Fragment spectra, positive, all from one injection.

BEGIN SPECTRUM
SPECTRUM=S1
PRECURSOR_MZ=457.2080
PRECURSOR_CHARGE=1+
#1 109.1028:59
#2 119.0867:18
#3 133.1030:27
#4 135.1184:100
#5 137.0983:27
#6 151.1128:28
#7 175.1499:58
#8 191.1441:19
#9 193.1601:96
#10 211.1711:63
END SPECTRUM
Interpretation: Ion formula C22H33O10+; adduct and structure open. Eluted at 4.3 min.
Peaks: m/z 109.1028 C8H13+; m/z 119.0867 C9H11+; m/z 133.1030 C10H13+; m/z 135.1184 C10H15+; m/z 137.0983 C9H13O+; m/z 151.1128 C10H15O+; m/z 175.1499 C13H19+; m/z 191.1441 C13H19O+; m/z 193.1601 C13H21O+; m/z 211.1711 C13H23O2+

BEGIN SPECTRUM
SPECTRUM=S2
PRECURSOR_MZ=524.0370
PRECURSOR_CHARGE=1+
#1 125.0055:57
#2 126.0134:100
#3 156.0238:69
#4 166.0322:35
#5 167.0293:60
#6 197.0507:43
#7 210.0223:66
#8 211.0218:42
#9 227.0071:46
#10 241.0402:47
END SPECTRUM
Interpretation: Ceftiofur, C19H17N5O7S3, [M+H]+, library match (level 2). SMILES CON=C(C(=O)NC1C(=O)N2C(C(=O)O)=C(CSC(=O)c3ccco3)CSC12)c1csc(N)n1 Regioisomers cannot be ruled out by MS2. Belongs to Lactams. Eluted at 4.4 min.
Peaks: m/z 126.0134 C4H4N3S+; m/z 156.0238 C5H6N3OS+ (piece *C(=NOC)c1csc(N)n1); m/z 167.0293 C7H7N2OS+

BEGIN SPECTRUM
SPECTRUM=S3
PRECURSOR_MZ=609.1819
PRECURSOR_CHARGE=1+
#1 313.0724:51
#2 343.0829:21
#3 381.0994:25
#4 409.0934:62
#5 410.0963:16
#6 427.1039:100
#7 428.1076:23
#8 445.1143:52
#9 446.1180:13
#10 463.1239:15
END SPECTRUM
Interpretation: C28H33O15+; most likely C28H32O15 as [M+H]+. No structure assigned. Eluted at 4.4 min.
Peaks: m/z 313.0724 C17H13O6+; m/z 343.0829 C18H15O7+; m/z 381.0994 C21H17O7+; m/z 427.1039 C22H19O9+; m/z 445.1143 C22H21O10+

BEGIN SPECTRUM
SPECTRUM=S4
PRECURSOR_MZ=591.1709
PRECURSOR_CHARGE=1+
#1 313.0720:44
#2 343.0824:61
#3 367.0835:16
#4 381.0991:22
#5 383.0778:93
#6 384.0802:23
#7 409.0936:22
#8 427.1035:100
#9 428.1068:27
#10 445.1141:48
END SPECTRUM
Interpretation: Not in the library, but it fragments like Cassiaoccidentalin A (CC1OC(c2c(O)cc3oc(-c4ccc(O)cc4)cc(=O)c3c2O)C(OC2OC(C)C(O)C(O)C2O)C(=O)C1O) offset by +30.0106 = +CH2O. So [M+H]+ of C28H30O14. Eluted at 4.4 min.
Peaks: m/z 313.0720 C17H13O6+; m/z 343.0824 C18H15O7+; m/z 367.0835 C20H15O7+; m/z 381.0991 C21H17O7+; m/z 383.0778 C20H15O8+; m/z 409.0936 C22H17O8+; m/z 427.1035 C22H19O9+; m/z 445.1141 C22H21O10+

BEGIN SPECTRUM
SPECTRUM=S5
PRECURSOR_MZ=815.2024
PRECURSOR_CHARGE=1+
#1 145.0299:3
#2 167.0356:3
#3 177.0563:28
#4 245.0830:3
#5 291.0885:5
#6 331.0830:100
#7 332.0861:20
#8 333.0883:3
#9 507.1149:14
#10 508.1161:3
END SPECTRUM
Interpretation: COc1cc(-c2cc(=O)c3c(O)cc(OC4OC(C(=O)O)C(O)C(O)C4OC4OC(COC(=O)C=Cc5ccc(O)cc5)C(O)C(O)C4O)cc3o2)cc(OC)c1O or a close isomer (C38H38O20, [M+H]+). Class: Flavonoids. Eluted at 4.4 min.
Peaks: m/z 177.0563 C10H9O3+; m/z 291.0885 C15H15O6+; m/z 331.0830 C17H15O7+; m/z 507.1149 C23H23O13+

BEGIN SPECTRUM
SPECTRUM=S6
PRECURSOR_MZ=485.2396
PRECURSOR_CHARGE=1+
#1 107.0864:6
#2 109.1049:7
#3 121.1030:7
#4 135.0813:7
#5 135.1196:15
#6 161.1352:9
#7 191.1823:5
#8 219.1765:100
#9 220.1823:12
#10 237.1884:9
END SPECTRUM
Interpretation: C24H37O10+; most likely C24H36O10 as [M+H]+. No structure assigned. Class: Prenol lipids. Eluted at 4.5 min.
Peaks: m/z 107.0864 C8H11+; m/z 121.1030 C9H13+; m/z 135.0813 C9H11O+; m/z 135.1196 C10H15+; m/z 161.1352 C12H17+; m/z 191.1823 C14H23+; m/z 219.1765 C15H23O+; m/z 237.1884 C15H25O2+

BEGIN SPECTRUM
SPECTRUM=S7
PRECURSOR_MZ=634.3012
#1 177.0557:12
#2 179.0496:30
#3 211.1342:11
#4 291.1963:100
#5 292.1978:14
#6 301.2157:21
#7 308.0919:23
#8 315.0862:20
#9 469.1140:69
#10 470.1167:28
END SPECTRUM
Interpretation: Unknown. Eluted at 4.6 min.

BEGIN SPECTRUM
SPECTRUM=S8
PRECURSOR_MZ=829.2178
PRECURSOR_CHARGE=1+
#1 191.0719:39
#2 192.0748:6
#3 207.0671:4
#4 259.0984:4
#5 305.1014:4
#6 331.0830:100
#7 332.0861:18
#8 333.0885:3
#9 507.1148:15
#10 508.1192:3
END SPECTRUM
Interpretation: C39H41O20+; most likely C39H40O20 as [M+H]+. No structure assigned. Class: Flavonoids. Eluted at 4.6 min.
Peaks: m/z 191.0719 C11H11O3+; m/z 305.1014 C23H13O+; m/z 331.0830 C17H15O7+; m/z 507.1148 C23H23O13+

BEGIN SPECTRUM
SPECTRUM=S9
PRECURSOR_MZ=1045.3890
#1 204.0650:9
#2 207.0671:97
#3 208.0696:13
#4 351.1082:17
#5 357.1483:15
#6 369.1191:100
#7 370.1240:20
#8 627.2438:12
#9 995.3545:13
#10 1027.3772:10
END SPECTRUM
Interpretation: Unassigned. Eluted at 4.7 min.

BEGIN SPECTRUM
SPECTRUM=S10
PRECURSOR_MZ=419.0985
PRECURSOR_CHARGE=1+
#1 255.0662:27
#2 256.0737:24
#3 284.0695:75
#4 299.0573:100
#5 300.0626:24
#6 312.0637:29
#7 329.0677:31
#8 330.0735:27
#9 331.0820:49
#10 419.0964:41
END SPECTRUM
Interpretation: Ion formula C20H19O10+; adduct and structure open. Eluted at 4.7 min.
Peaks: m/z 255.0662 C15H11O4+; m/z 299.0573 C16H11O6+; m/z 329.0677 C17H13O7+ (C3H6O3 lost); m/z 331.0820 C17H15O7+ (C3H4O3 lost)

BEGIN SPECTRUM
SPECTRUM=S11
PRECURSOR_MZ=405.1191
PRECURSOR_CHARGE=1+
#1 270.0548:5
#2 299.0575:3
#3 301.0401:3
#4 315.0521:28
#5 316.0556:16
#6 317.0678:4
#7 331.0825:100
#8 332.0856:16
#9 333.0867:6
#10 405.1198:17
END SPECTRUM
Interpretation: C20H21O9+; most likely C20H20O9 as [M+H]+. No structure assigned. Class: Flavonoids. Eluted at 4.7 min.
Peaks: m/z 315.0521 C16H11O7+ (C4H10O2 lost); m/z 331.0825 C17H15O7+ (C3H6O2 lost); m/z 405.1198 C20H21O9+ (precursor)

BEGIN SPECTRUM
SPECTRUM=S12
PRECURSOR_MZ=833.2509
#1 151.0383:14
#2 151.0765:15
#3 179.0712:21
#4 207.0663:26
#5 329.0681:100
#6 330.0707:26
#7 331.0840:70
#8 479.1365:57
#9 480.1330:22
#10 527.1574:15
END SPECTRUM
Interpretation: Unknown. Eluted at 4.8 min.

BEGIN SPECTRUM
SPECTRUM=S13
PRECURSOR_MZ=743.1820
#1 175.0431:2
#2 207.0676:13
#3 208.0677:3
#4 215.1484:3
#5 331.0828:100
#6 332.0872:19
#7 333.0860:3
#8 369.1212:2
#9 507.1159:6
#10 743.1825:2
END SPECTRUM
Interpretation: Not annotated. Eluted at 4.8 min.

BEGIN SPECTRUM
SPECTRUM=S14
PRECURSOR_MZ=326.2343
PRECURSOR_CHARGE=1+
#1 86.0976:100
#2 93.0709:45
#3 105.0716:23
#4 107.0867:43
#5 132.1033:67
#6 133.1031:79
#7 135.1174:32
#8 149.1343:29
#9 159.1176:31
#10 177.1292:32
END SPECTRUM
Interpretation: Ion formula C18H32NO4+; adduct and structure open. Class: Carboxylic acids and derivatives. Eluted at 5.0 min.
Ranked candidates for C18H31NO4 [M+H]+: N-<9,10-dihydrojasmonoyl>-(S)-isoleucine, CCCCCC1C(=O)CCC1CC(=O)NC(C(=O)O)C(C)CC: 21%; not listed: 79%
Peaks: m/z 86.0976 C5H12N+; m/z 93.0709 C7H9+; m/z 105.0716 C8H9+; m/z 107.0867 C8H11+; m/z 132.1033 C6H14NO2+; m/z 133.1031 C10H13+; m/z 135.1174 C10H15+; m/z 149.1343 C11H17+; m/z 159.1176 C12H15+; m/z 177.1292 C12H17O+

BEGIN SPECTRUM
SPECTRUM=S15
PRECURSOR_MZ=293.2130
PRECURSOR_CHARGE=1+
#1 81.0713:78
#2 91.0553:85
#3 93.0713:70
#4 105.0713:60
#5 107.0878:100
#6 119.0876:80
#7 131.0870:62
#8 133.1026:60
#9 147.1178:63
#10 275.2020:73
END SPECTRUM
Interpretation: Ion formula C18H29O3+; adduct and structure open. Class: Fatty Acyls. Eluted at 5.0 min.
Peaks: m/z 81.0713 C6H9+; m/z 91.0553 C7H7+; m/z 93.0713 C7H9+; m/z 105.0713 C8H9+; m/z 107.0878 C8H11+; m/z 119.0876 C9H11+; m/z 131.0870 C10H11+; m/z 133.1026 C10H13+; m/z 147.1178 C11H15+; m/z 275.2020 C18H27O2+ (H2O lost)

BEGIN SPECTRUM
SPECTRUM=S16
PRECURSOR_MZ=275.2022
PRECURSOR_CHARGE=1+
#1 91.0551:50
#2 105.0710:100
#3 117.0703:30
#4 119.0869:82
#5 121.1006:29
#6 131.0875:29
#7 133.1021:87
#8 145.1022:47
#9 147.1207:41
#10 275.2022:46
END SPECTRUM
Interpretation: Ion formula C18H27O2+; adduct and structure open. Class: Fatty Acyls. Co-elutes with S15, which gives this ion as a fragment: possibly formed in the source. Eluted at 5.0 min.
Peaks: m/z 91.0551 C7H7+; m/z 105.0710 C8H9+; m/z 117.0703 C9H9+; m/z 119.0869 C9H11+; m/z 131.0875 C10H11+; m/z 133.1021 C10H13+; m/z 145.1022 C11H13+; m/z 275.2022 C18H27O2+ (precursor)

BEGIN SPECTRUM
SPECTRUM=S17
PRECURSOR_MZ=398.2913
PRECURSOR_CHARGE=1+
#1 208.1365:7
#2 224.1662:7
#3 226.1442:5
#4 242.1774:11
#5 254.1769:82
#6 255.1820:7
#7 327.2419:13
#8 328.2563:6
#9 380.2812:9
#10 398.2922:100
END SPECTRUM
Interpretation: Best formula C22H39NO5 as [M+H]+; not identified further. Eluted at 5.0 min.
Peaks: m/z 208.1365 C12H18NO2+; m/z 224.1662 C13H22NO2+; m/z 226.1442 C12H20NO3+; m/z 242.1774 C13H24NO3+; m/z 254.1769 C14H24NO3+; m/z 380.2812 C22H38NO4+ (H2O lost); m/z 398.2922 C22H40NO5+ (precursor)

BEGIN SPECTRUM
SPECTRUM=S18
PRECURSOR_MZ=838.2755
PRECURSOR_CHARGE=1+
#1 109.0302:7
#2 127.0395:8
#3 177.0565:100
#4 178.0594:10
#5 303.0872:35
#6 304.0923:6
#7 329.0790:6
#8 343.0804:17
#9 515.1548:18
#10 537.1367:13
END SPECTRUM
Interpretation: Smiglaside C (Not validated), COc1cc(C=CC(=O)OCC2OC(CO)(OC3OC(COC(C)=O)C(OC(C)=O)C(O)C3OC(C)=O)C(OC(=O)C=Cc3ccc(O)c(OC)c3)C2O)ccc1O or a close isomer (C38H44O20, [M+NH4]+). Class: Carboxylic acids and derivatives. Eluted at 5.1 min.
Ranked candidates for C38H44O20 [M+NH4]+: Smiglaside C (Not validated), COc1cc(C=CC(=O)OCC2OC(CO)(OC3OC(COC(C)=O)C(OC(C)=O)C(O)C3OC(C)=O)C(OC(=O)C=Cc3ccc(O)c(OC)c3)C2O)ccc1O: 33%; COc1cc(C=CC(=O)OCC2OC(COC(C)=O)(OC3OC(COC(C)=O)C(O)C(O)C3O)C(OC(=O)C=Cc3ccc(O)c(OC)c3)C2OC(C)=O)ccc1O: 3%; not listed: 64%
Peaks: m/z 109.0302 C6H5O2+; m/z 127.0395 C6H7O3+; m/z 177.0565 C10H9O3+; m/z 303.0872 C16H15O6+; m/z 537.1367 C17H29O19+

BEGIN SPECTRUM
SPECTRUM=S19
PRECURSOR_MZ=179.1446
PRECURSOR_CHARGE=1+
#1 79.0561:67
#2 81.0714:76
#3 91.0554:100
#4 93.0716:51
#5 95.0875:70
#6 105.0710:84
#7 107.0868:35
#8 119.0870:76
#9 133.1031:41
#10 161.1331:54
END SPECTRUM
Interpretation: Ion formula C12H19O+; adduct and structure open. May be an in-source fragment. Eluted at 5.1 min.
Peaks: m/z 79.0561 C6H7+; m/z 81.0714 C6H9+ (C6H10O lost); m/z 91.0554 C7H7+ (C5H12O lost); m/z 93.0716 C7H9+ (C5H10O lost); m/z 95.0875 C7H11+ (C5H8O lost); m/z 105.0710 C8H9+ (C4H10O lost); m/z 107.0868 C8H11+ (C4H8O lost); m/z 119.0870 C9H11+ (C3H8O lost); m/z 133.1031 C10H13+ (C2H6O lost); m/z 161.1331 C12H17+ (H2O lost)

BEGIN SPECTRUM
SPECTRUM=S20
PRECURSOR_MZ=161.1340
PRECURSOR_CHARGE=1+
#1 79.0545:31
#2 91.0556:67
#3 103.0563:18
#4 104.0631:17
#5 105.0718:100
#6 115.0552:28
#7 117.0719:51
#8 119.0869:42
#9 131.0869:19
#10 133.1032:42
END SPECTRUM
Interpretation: Ion formula C12H17+; adduct and structure open. Eluted at 5.2 min.
Ranked candidates for C12H18O [M+H-H2O]+: 1-ethenyl-2-methyl-5-prop-1-en-2-ylcyclohex-2-en-1-ol, C=CC1(O)CC(C(=C)C)CC=C1C: 19%; not listed: 81%
Peaks: m/z 79.0545 C6H7+ (C6H10 lost); m/z 91.0556 C7H7+ (C5H10 lost); m/z 103.0563 C8H7+ (C4H10 lost); m/z 105.0718 C8H9+ (C4H8 lost); m/z 117.0719 C9H9+ (C3H8 lost); m/z 119.0869 C9H11+ (C3H6 lost); m/z 131.0869 C10H11+ (C2H6 lost); m/z 133.1032 C10H13+ (C2H4 lost)

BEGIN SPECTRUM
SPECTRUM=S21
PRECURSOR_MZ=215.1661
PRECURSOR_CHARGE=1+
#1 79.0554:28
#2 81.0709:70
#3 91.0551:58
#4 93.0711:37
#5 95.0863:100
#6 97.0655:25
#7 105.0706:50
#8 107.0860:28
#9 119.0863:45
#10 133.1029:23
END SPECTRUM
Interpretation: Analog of 12-Hydroxy lauric acid (O=C(O)CCCCCCCCCCCO); mass difference -2.0157, -H2. Likely C12H22O3, observed as [M+H]+. The formula is firmer than the structure. Eluted at 5.2 min.
Peaks: m/z 79.0554 C6H7+; m/z 81.0709 C6H9+; m/z 91.0551 C7H7+; m/z 93.0711 C7H9+; m/z 95.0863 C7H11+; m/z 97.0655 C6H9O+; m/z 105.0706 C8H9+; m/z 107.0860 C8H11+; m/z 119.0863 C9H11+ (C3H12O3 lost); m/z 133.1029 C10H13+ (C2H10O3 lost)

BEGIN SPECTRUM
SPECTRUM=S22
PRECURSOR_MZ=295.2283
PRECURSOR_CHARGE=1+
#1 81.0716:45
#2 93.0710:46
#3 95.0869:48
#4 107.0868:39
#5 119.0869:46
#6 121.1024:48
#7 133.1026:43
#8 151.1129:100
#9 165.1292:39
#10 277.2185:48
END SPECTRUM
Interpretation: C18H31O3+; most likely C18H30O3 as [M+H]+. No structure assigned. Eluted at 5.2 min.
Peaks: m/z 81.0716 C6H9+; m/z 93.0710 C7H9+; m/z 95.0869 C7H11+; m/z 107.0868 C8H11+; m/z 119.0869 C9H11+; m/z 121.1024 C9H13+; m/z 133.1026 C10H13+; m/z 151.1129 C10H15O+; m/z 165.1292 C11H17O+; m/z 277.2185 C18H29O2+ (H2O lost)

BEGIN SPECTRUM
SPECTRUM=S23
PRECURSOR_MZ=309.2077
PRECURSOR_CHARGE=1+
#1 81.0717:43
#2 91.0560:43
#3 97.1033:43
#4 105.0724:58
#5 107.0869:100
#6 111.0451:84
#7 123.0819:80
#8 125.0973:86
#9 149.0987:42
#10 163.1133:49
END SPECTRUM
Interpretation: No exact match. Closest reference: FA 18:3;O2 ([M+H-H2O]+ 293.2111), shifted by +15.9949 (+O). Ion formula C18H29O4+. Reads as an extra oxygen (hydroxylated or oxidized form). The formula is firmer than the structure. Eluted at 5.3 min.
Peaks: m/z 81.0717 C6H9+; m/z 91.0560 C7H7+; m/z 97.1033 C7H13+; m/z 105.0724 C8H9+; m/z 107.0869 C8H11+; m/z 111.0451 C6H7O2+; m/z 123.0819 C8H11O+; m/z 125.0973 C8H13O+; m/z 149.0987 C10H13O+; m/z 163.1133 C11H15O+

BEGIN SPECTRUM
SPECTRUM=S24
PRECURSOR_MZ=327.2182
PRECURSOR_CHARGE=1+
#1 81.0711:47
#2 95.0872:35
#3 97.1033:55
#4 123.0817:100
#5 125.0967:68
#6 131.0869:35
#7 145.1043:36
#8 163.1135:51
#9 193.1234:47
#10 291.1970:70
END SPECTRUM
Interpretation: C18H31O5+; most likely C18H30O5 as [M+H]+. No structure assigned. Eluted at 5.3 min.
Peaks: m/z 81.0711 C6H9+; m/z 95.0872 C7H11+; m/z 97.1033 C7H13+; m/z 123.0817 C8H11O+; m/z 125.0967 C8H13O+; m/z 131.0869 C10H11+; m/z 163.1135 C11H15O+; m/z 193.1234 C12H17O2+; m/z 291.1970 C18H27O3+ (2 H2O lost)

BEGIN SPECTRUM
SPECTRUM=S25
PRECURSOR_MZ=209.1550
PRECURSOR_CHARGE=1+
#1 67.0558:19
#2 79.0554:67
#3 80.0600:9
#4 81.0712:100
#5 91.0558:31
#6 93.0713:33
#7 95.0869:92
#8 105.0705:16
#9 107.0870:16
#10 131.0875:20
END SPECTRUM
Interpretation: Ion formula C13H21O2+; adduct and structure open. Eluted at 5.4 min.
Peaks: m/z 67.0558 C5H7+; m/z 79.0554 C6H7+; m/z 81.0712 C6H9+; m/z 91.0558 C7H7+; m/z 93.0713 C7H9+; m/z 95.0869 C7H11+; m/z 105.0705 C8H9+; m/z 107.0870 C8H11+; m/z 131.0875 C10H11+ (C3H10O2 lost)

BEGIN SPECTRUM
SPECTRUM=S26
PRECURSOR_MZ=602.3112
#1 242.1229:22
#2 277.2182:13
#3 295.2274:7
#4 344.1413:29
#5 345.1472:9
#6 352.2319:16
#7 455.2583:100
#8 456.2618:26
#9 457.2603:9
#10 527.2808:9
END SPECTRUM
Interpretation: Not annotated. Eluted at 5.5 min.

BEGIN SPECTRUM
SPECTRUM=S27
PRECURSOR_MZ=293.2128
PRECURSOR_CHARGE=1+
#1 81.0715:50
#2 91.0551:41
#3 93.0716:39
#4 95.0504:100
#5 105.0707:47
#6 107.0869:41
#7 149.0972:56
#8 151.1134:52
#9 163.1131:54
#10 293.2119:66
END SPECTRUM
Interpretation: Ion formula C18H29O3+; adduct and structure open. Class: Fatty Acyls. Eluted at 5.5 min.
Peaks: m/z 81.0715 C6H9+; m/z 91.0551 C7H7+; m/z 93.0716 C7H9+; m/z 95.0504 C6H7O+; m/z 105.0707 C8H9+; m/z 107.0869 C8H11+; m/z 149.0972 C10H13O+; m/z 151.1134 C10H15O+; m/z 163.1131 C11H15O+; m/z 293.2119 C18H29O3+ (precursor)

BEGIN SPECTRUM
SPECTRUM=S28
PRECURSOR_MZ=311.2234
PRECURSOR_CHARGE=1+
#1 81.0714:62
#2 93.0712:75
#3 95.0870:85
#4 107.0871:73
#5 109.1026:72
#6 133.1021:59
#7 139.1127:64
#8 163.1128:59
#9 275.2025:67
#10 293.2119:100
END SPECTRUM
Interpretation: Ion formula C18H31O4+; adduct and structure open. Eluted at 5.6 min.
Peaks: m/z 81.0714 C6H9+; m/z 93.0712 C7H9+; m/z 95.0870 C7H11+; m/z 107.0871 C8H11+; m/z 109.1026 C8H13+; m/z 133.1021 C10H13+; m/z 139.1127 C9H15O+; m/z 163.1128 C11H15O+; m/z 275.2025 C18H27O2+ (2 H2O lost); m/z 293.2119 C18H29O3+ (H2O lost)

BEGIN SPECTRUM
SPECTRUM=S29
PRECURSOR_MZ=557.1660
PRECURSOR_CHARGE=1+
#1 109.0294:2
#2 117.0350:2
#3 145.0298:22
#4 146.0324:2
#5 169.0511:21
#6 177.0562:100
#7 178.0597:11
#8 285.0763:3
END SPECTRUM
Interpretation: Ion formula C28H29O12+; adduct and structure open. Class: Cinnamic acids and derivatives. Eluted at 5.6 min.
Peaks: m/z 145.0298 C9H5O2+; m/z 169.0511 C8H9O4+; m/z 177.0562 C10H9O3+

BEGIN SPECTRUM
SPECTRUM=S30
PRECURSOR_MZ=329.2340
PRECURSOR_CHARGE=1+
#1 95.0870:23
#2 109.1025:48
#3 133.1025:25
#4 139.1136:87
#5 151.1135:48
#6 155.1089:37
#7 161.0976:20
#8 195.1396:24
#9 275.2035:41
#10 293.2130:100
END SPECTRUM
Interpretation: Ion formula C18H33O5+; adduct and structure open. Eluted at 5.6 min.
Peaks: m/z 95.0870 C7H11+; m/z 109.1025 C8H13+; m/z 133.1025 C10H13+; m/z 139.1136 C9H15O+; m/z 151.1135 C10H15O+; m/z 155.1089 C9H15O2+; m/z 161.0976 C11H13O+; m/z 195.1396 C12H19O2+; m/z 275.2035 C18H27O2+ (3 H2O lost); m/z 293.2130 C18H29O3+ (2 H2O lost)

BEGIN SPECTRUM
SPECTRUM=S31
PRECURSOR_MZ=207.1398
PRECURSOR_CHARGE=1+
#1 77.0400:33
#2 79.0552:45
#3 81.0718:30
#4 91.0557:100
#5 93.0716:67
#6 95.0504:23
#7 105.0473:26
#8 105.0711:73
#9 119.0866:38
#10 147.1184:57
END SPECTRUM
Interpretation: Ion formula C13H19O2+; adduct and structure open. Eluted at 5.6 min.
Peaks: m/z 77.0400 C6H5+; m/z 79.0552 C6H7+; m/z 81.0718 C6H9+; m/z 91.0557 C7H7+; m/z 93.0716 C7H9+; m/z 95.0504 C6H7O+; m/z 105.0711 C8H9+; m/z 119.0866 C9H11+ (C4H8O2 lost); m/z 147.1184 C11H15+ (C2H4O2 lost)

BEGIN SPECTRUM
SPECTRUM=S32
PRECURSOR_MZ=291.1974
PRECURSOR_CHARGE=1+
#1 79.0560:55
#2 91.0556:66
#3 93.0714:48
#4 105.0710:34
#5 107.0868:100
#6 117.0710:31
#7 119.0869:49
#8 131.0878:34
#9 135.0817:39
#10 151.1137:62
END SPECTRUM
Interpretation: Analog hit: FA 18:3;O2 | [M+H-H2O]+ | delta -2.0157 | -H2. That gives C18H27O3+. Treat the relationship as a lead only. Eluted at 5.8 min.
Peaks: m/z 79.0560 C6H7+; m/z 91.0556 C7H7+; m/z 93.0714 C7H9+; m/z 105.0710 C8H9+; m/z 107.0868 C8H11+; m/z 117.0710 C9H9+; m/z 119.0869 C9H11+; m/z 131.0878 C10H11+; m/z 135.0817 C9H11O+; m/z 151.1137 C10H15O+

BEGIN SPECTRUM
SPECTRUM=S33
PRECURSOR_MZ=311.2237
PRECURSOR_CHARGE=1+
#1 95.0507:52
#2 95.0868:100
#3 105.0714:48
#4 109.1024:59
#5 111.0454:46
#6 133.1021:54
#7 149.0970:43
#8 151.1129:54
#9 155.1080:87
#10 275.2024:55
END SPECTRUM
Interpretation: Ion formula C18H31O4+; adduct and structure open. Eluted at 6.0 min.
Peaks: m/z 95.0507 C6H7O+; m/z 95.0868 C7H11+; m/z 105.0714 C8H9+; m/z 109.1024 C8H13+; m/z 111.0454 C6H7O2+; m/z 133.1021 C10H13+; m/z 149.0970 C10H13O+; m/z 151.1129 C10H15O+; m/z 155.1080 C9H15O2+; m/z 275.2024 C18H27O2+ (2 H2O lost)

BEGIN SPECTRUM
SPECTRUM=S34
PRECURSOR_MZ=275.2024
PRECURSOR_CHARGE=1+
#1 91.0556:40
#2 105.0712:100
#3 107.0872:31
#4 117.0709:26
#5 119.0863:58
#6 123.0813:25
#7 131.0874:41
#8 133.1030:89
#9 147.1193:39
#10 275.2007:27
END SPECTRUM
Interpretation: Ion formula C18H27O2+; adduct and structure open. Class: Fatty Acyls. Possibly an in-source product of S33. Eluted at 6.1 min.
Peaks: m/z 91.0556 C7H7+; m/z 105.0712 C8H9+; m/z 107.0872 C8H11+; m/z 117.0709 C9H9+; m/z 119.0863 C9H11+; m/z 123.0813 C8H11O+; m/z 131.0874 C10H11+; m/z 133.1030 C10H13+; m/z 147.1193 C11H15+; m/z 275.2007 C18H27O2+ (precursor)

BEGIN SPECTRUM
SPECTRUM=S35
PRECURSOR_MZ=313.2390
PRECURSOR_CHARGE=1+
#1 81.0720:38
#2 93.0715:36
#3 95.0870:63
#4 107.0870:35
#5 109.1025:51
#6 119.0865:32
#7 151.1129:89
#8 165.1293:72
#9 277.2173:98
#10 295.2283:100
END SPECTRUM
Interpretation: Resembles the [M+H-H2O]+ spectrum of FA 18:2;O3 (m/z 311.2217); the precursor differs by +H2. Ion formula C18H33O4+. The link is tentative. Eluted at 6.3 min.
Peaks: m/z 81.0720 C6H9+; m/z 93.0715 C7H9+; m/z 95.0870 C7H11+; m/z 107.0870 C8H11+; m/z 109.1025 C8H13+; m/z 119.0865 C9H11+; m/z 151.1129 C10H15O+; m/z 165.1293 C11H17O+; m/z 277.2173 C18H29O2+ (2 H2O lost); m/z 295.2283 C18H31O3+ (H2O lost)

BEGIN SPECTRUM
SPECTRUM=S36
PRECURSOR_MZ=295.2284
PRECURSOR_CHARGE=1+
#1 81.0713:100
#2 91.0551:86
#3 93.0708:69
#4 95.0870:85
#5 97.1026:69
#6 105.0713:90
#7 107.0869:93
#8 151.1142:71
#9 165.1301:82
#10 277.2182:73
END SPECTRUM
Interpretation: Ion formula C18H31O3+; adduct and structure open. Possibly an in-source product of S35. Eluted at 6.3 min.
Peaks: m/z 81.0713 C6H9+; m/z 91.0551 C7H7+; m/z 93.0708 C7H9+; m/z 95.0870 C7H11+; m/z 97.1026 C7H13+; m/z 105.0713 C8H9+; m/z 107.0869 C8H11+; m/z 151.1142 C10H15O+; m/z 165.1301 C11H17O+; m/z 277.2182 C18H29O2+ (H2O lost)

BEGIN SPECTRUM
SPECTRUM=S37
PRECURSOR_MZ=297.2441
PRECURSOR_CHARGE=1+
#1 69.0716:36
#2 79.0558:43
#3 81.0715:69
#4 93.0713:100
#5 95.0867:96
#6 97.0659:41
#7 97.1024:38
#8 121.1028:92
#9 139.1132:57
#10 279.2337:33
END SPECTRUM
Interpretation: Ion formula C18H33O3+; adduct and structure open. Eluted at 6.4 min.
Peaks: m/z 69.0716 C5H9+; m/z 79.0558 C6H7+; m/z 81.0715 C6H9+; m/z 93.0713 C7H9+; m/z 95.0867 C7H11+; m/z 97.0659 C6H9O+; m/z 97.1024 C7H13+; m/z 121.1028 C9H13+; m/z 139.1132 C9H15O+; m/z 279.2337 C18H31O2+ (H2O lost)

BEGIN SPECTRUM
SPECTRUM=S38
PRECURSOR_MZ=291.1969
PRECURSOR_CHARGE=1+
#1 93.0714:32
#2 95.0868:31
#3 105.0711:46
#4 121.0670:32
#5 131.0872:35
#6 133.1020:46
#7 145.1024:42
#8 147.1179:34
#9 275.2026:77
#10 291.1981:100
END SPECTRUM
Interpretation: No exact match. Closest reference: FA 18:4+1O, CCC=CCC1C(=O)C=CC1CCCCCCCC(=O)O ([M+H-H2O]+ 275.2006), shifted by +15.9949 (+O). That gives C18H27O3+. Most simply an extra oxygen (hydroxylated or oxidized form), position undetermined. The formula is firmer than the structure. Eluted at 6.5 min.
Peaks: m/z 93.0714 C7H9+; m/z 95.0868 C7H11+; m/z 105.0711 C8H9+; m/z 121.0670 C8H9O+; m/z 131.0872 C10H11+; m/z 133.1020 C10H13+; m/z 145.1024 C11H13+; m/z 147.1179 C11H15+; m/z 291.1981 C18H27O3+ (precursor)

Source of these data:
Organism: Zea mays
MS platform: maXis
Preparation in this study: Foodomics extraction protocol for silage samples; LC-MS on a maXis QTOF instrument.
Study design: Corn silage samples were collected before and after ensiling (fermentation) for a foodomics metabolomics profile. The design supports comparing pre-fermentation and post-fermentation silage.
Run details: treatment: before ensiling; material: corn silage
Project: Corn silage samples 2017-2018
